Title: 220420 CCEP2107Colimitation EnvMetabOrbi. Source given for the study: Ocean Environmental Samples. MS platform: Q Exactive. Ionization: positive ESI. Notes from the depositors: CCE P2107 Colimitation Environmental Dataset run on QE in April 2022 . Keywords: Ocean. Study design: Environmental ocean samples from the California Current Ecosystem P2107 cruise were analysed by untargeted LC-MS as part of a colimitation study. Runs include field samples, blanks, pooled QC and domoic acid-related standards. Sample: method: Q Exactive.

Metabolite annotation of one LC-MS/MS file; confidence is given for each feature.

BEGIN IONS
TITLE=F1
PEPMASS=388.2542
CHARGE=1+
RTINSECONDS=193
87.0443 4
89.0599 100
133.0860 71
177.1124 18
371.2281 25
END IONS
Octaethylene glycol, OCCOCCOCCOCCOCCOCCOCCOCCO; C16H34O9, [M+NH4]+. No standard was run. Class: Organooxygen compounds.
Fragment ions: 87.0443 C4H7O2+ | 89.0599 C4H9O2+ (piece *CCOCCO) | 133.0860 C6H13O3+ (piece *CCOCCOCCO) | 177.1124 C8H17O4+ (piece *CCOCCOCCOCCO) | 371.2281 C16H35O9+
Ranked candidates for C16H34O9 [M+NH4]+: Octaethylene glycol, OCCOCCOCCOCCOCCOCCOCCOCCO 91% | none of these 9%

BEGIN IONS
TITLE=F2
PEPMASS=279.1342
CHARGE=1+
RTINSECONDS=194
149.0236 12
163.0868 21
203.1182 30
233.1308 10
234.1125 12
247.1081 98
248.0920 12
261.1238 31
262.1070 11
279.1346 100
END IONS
The ion is C14H19N2O4+.
Fragment ions: 149.0236 C8H5O3+ | 163.0868 C9H11N2O+ | 203.1182 C12H15N2O+ | 234.1125 C13H16NO3+ | 247.1081 C13H15N2O3+ | 248.0920 C13H14NO4+ | 261.1238 C14H17N2O3+ | 262.1070 C14H16NO4+ | 279.1346 precursor

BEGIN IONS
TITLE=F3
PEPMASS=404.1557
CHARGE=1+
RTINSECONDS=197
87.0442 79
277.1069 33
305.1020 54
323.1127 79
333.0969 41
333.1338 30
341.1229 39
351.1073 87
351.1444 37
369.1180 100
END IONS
C17H26NO10+; most likely C17H22O10 as [M+NH4]+. No structure assigned.
Fragment ions: 87.0442 C4H7O2+ | 277.1069 C15H17O5+ | 305.1020 C16H17O6+ | 323.1127 C16H19O7+ | 333.0969 C17H17O7+ | 341.1229 C16H21O8+ | 351.1073 C17H19O8+ | 369.1180 C17H21O9+

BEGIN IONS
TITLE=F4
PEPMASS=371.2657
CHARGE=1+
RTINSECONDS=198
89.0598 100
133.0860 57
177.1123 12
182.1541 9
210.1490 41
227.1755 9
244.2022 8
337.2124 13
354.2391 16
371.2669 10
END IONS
C18H35N4O4+; most likely C18H34N4O4 as [M+H]+. No structure assigned.
Fragment ions: 182.1541 C11H20NO+ | 210.1490 C12H20NO2+ | 227.1755 C12H23N2O2+ | 244.2022 C12H26N3O2+ | 354.2391 C18H32N3O4+ | 371.2669 precursor
Ranked candidates for C18H34N4O4 [M+H]+: N'-[6-[(6-amino-6-oxohexanoyl)amino]hexyl]hexanediamide, NC(=O)CCCCC(=O)NCCCCCCNC(=O)CCCCC(N)=O 49% | none of these 51%

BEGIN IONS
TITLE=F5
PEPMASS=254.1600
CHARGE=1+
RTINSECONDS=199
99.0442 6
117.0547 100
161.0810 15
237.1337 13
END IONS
The ion is C10H24NO6+. Class: Carboxylic acids and derivatives.
Fragment ions: 99.0442 C5H7O2+ | 117.0547 C5H9O3+ | 161.0810 C7H13O4+ | 237.1337 C10H21O6+

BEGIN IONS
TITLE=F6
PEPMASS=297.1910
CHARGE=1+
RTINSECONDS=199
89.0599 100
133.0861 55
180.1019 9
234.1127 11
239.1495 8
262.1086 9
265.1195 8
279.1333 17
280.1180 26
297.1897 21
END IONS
C13H29O7+; most likely C13H28O7 as [M+H]+. No structure assigned.
Fragment ions: 89.0599 C4H9O2+ | 133.0861 C6H13O3+ | 239.1495 C10H23O6+ | 297.1897 precursor
Ranked candidates for C13H28O7 [M+H]+: hexaethylene glycol monomethyl ether, COCCOCCOCCOCCOCCOCCO 14% | none of these 86%

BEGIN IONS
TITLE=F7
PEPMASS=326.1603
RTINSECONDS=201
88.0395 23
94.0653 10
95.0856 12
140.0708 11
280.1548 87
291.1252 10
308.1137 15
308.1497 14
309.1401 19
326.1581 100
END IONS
No annotation.

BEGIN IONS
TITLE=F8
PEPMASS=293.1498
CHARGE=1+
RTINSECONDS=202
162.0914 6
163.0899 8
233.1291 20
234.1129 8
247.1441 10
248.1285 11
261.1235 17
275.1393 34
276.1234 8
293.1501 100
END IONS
The ion is C15H21N2O4+.
Fragment ions: 162.0914 C10H12NO+ | 233.1291 C13H17N2O2+ | 234.1129 C13H16NO3+ | 247.1441 C14H19N2O2+ | 248.1285 C14H18NO3+ | 261.1235 C14H17N2O3+ | 275.1393 C15H19N2O3+ | 276.1234 C15H18NO4+ | 293.1501 precursor

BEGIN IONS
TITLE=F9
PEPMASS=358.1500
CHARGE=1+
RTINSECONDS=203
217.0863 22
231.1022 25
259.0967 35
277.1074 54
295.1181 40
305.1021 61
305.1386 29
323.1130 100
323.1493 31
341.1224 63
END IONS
C16H24NO8+; most likely C16H20O8 as [M+NH4]+. No structure assigned.
Fragment ions: 217.0863 C13H13O3+ | 231.1022 C14H15O3+ | 259.0967 C15H15O4+ | 277.1074 C15H17O5+ | 295.1181 C15H19O6+ | 305.1021 C16H17O6+ | 323.1130 C16H19O7+

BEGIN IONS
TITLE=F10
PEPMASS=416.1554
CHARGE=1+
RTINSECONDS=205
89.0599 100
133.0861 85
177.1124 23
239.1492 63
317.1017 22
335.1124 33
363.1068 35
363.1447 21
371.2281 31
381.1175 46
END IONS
C18H26NO10+; most likely C18H22O10 as [M+NH4]+. No structure assigned.
Fragment ions: 89.0599 C4H9O2+ | 133.0861 C6H13O3+ | 177.1124 C8H17O4+ | 317.1017 C17H17O6+ | 335.1124 C17H19O7+ | 363.1068 C18H19O8+ | 381.1175 C18H21O9+

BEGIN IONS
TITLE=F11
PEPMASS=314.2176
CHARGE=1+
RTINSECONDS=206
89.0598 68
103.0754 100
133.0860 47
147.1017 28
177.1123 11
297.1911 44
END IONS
C13H32NO7+; most likely C13H28O7 as [M+NH4]+. No structure assigned.
Fragment ions: 89.0598 C4H9O2+ | 103.0754 C5H11O2+ | 133.0860 C6H13O3+ | 147.1017 C7H15O3+ | 297.1911 C13H29O7+
Ranked candidates for C13H28O7 [M+NH4]+: hexaethylene glycol monomethyl ether, COCCOCCOCCOCCOCCOCCO 46% | none of these 54%

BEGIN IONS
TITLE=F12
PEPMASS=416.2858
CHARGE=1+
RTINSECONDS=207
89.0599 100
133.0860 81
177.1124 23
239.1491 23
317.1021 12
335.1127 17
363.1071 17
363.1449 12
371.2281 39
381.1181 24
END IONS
C18H42NO9+; most likely C18H38O9 as [M+NH4]+. No structure assigned. Class: Organooxygen compounds.
Fragment ions: 89.0599 C4H9O2+ | 133.0860 C6H13O3+ | 177.1124 C8H17O4+ | 239.1491 C10H23O6+ | 371.2281 C16H35O9+

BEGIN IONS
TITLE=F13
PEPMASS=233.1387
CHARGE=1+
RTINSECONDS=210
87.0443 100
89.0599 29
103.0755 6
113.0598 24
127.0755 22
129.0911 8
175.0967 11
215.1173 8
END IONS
The ion is C11H21O5+.
Fragment ions: 87.0443 C4H7O2+ | 89.0599 C4H9O2+ | 103.0755 C5H11O2+ | 113.0598 C6H9O2+ | 127.0755 C7H11O2+ | 129.0911 C7H13O2+ | 175.0967 C8H15O4+

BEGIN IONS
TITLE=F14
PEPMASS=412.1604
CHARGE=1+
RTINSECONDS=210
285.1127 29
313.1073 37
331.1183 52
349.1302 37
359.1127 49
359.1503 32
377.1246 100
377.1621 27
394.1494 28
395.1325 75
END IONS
The ion is C19H26NO9+.
Fragment ions: 285.1127 C17H17O4+ | 313.1073 C18H17O5+ | 331.1183 C18H19O6+ | 359.1127 C19H19O7+ | 377.1246 C19H21O8+ | 394.1494 C19H24NO8+

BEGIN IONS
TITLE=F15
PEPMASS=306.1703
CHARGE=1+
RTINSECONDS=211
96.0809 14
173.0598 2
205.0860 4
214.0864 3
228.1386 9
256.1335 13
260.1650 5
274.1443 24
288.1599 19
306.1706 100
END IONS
C17H24NO4+; most likely C17H23NO4 as [M+H]+. No structure assigned.
Fragment ions: 96.0809 C6H10N+ | 173.0598 C11H9O2+ | 205.0860 C12H13O3+ | 228.1386 C15H18NO+ | 256.1335 C16H18NO2+ | 260.1650 C16H22NO2+ | 274.1443 C16H20NO3+ | 288.1599 C17H22NO3+ | 306.1706 precursor

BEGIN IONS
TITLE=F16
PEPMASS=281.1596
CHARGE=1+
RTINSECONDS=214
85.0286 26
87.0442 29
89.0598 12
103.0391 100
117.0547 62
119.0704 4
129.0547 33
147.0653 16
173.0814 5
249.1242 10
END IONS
C12H25O7+; most likely C12H24O7 as [M+H]+. No structure assigned.
Fragment ions: 85.0286 C4H5O2+ | 87.0442 C4H7O2+ | 89.0598 C4H9O2+ | 103.0391 C4H7O3+ | 117.0547 C5H9O3+ | 119.0704 C5H11O3+ | 129.0547 C6H9O3+ | 147.0653 C6H11O4+

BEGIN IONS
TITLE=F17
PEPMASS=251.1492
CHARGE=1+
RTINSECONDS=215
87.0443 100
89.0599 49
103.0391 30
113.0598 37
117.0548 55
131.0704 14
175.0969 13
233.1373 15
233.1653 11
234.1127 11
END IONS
C11H23O6+; most likely C11H22O6 as [M+H]+. No structure assigned.
Fragment ions: 87.0443 C4H7O2+ | 89.0599 C4H9O2+ | 103.0391 C4H7O3+ | 113.0598 C6H9O2+ | 117.0548 C5H9O3+ | 131.0704 C6H11O3+ | 175.0969 C8H15O4+

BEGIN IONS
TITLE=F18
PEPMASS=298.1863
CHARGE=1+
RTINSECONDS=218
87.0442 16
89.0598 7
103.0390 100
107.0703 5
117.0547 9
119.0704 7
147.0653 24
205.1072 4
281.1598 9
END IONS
C12H28NO7+; most likely C12H24O7 as [M+NH4]+. No structure assigned.
Fragment ions: 87.0442 C4H7O2+ | 89.0598 C4H9O2+ | 103.0390 C4H7O3+ | 107.0703 C4H11O3+ | 117.0547 C5H9O3+ | 119.0704 C5H11O3+ | 147.0653 C6H11O4+ | 205.1072 C9H17O5+ | 281.1598 C12H25O7+

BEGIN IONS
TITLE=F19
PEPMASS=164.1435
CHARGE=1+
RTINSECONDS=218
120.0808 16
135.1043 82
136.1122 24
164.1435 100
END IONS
C11H18N+; most likely C11H17N as [M+H]+. No structure assigned. Class: Benzene and substituted derivatives.
Fragment ions: 120.0808 C8H10N+ | 135.1043 C9H13N+• | 136.1122 C9H14N+ | 164.1435 precursor
Ranked candidates for C11H17N [M+H]+: N,N-diethyl-3-methylaniline, CCN(CC)c1cccc(C)c1 48% | N,N-diethyl-4-methylaniline, CCN(CC)c1ccc(C)cc1 4% | none of these 48%

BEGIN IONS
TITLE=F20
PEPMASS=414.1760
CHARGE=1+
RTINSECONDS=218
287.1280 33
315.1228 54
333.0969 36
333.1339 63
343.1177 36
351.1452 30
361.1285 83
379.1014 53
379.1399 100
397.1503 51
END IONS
C19H28NO9+; most likely C19H24O9 as [M+NH4]+. No structure assigned.
Fragment ions: 287.1280 C17H19O4+ | 315.1228 C18H19O5+ | 333.0969 C17H17O7+ | 333.1339 C18H21O6+ | 343.1177 C19H19O6+ | 351.1452 C18H23O7+ | 361.1285 C19H21O7+ | 379.1399 C19H23O8+ | 397.1503 C19H25O9+
